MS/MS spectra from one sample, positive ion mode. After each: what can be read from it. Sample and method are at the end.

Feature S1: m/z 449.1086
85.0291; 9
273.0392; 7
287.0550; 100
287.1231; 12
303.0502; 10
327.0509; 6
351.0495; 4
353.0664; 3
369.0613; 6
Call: Ion formula C21H21O11+; adduct and structure open. Class: Flavonoids. Possibly formed in the source. Confidence 0.97. Eluted at 4.8 min.

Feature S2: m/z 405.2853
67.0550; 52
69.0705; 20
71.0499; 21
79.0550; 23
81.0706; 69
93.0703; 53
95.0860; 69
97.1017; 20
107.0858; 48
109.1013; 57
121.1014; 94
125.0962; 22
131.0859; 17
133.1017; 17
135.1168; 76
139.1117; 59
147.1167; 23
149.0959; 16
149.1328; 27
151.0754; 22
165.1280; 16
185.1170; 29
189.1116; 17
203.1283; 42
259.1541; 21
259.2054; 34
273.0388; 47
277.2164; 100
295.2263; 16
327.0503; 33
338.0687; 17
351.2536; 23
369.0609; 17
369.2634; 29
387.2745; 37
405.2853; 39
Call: C21H41O7+; most likely C21H40O7 as [M+H]+. No structure assigned. Confidence 0.97. Eluted at 4.8 min.

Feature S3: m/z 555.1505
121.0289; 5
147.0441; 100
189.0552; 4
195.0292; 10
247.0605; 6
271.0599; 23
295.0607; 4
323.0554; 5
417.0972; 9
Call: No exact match. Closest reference: 3-[2-O-(4-Hydroxybenzoyl)-beta-D-glucopyranosyl]-2,4,4',6-tetrahydroxybenzophenone, O=C(OC1C(c2c(O)cc(O)c(C(=O)c3ccc(O)cc3)c2O)OC(CO)C(O)C1O)c1ccc(O)cc1 ([M+H]+ 529.1341), shifted by +26.0157 (+C2H2). Ion C28H27O12+, neutral C28H26O12. The formula is firmer than the structure. Eluted at 4.9 min.

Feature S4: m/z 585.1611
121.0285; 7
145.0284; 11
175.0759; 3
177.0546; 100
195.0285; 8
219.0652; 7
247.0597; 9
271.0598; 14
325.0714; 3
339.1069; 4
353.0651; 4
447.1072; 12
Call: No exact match. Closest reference: 3-[2-O-(4-Hydroxybenzoyl)-beta-D-glucopyranosyl]-2,4,4',6-tetrahydroxybenzophenone, O=C(OC1C(c2c(O)cc(O)c(C(=O)c3ccc(O)cc3)c2O)OC(CO)C(O)C1O)c1ccc(O)cc1 ([M+H]+ 529.1341), shifted by +56.0262 (+C3H4O). Formula C29H28O13, [M+H]+. Treat the relationship as a lead only. Eluted at 4.9 min.

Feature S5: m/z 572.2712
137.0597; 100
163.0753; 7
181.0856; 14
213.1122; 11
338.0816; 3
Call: C27H42NO12+; most likely C27H38O12 as [M+NH4]+. No structure assigned. Class: Lignan glycosides. Confidence 0.99. Eluted at 5.0 min.
Possible structures for C27H38O12 [M+NH4]+ (probability): COc1cc(CC(CO)Oc2c(OC)cc(CCCO)cc2OC)ccc1OC1OC(CO)C(O)C(O)C1O (in silico) 15%; COc1cc(CC(COC2OC(CO)C(O)C(O)C2O)Oc2c(OC)cc(CCCO)cc2OC)ccc1O (in silico) 3%; not listed 82%

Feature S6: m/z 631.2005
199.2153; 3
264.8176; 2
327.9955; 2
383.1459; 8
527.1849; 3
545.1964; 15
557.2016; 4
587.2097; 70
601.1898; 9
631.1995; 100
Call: C29H36NaO14+; most likely C29H36O14 as [M+Na]+. No structure assigned. Confidence 0.98. Eluted at 5.0 min.

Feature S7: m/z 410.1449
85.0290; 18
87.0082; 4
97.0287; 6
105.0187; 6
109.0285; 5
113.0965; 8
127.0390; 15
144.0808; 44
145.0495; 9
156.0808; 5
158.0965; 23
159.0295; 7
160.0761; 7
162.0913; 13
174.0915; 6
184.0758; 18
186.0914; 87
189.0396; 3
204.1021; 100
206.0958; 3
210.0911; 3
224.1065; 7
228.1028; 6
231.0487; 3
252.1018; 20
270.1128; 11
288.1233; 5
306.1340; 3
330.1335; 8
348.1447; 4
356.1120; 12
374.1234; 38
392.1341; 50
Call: Ion formula C19H24NO9+; adduct and structure open. Confidence 1.00. Eluted at 5.0 min.

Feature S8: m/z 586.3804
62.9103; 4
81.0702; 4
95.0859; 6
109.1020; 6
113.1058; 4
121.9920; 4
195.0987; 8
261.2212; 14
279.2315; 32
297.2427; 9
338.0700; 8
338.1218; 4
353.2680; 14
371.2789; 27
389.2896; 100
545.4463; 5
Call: Unknown. Eluted at 5.1 min.

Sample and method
Species: Mangifera indica
Mass spectrometer: Orbitrap Fusion
Study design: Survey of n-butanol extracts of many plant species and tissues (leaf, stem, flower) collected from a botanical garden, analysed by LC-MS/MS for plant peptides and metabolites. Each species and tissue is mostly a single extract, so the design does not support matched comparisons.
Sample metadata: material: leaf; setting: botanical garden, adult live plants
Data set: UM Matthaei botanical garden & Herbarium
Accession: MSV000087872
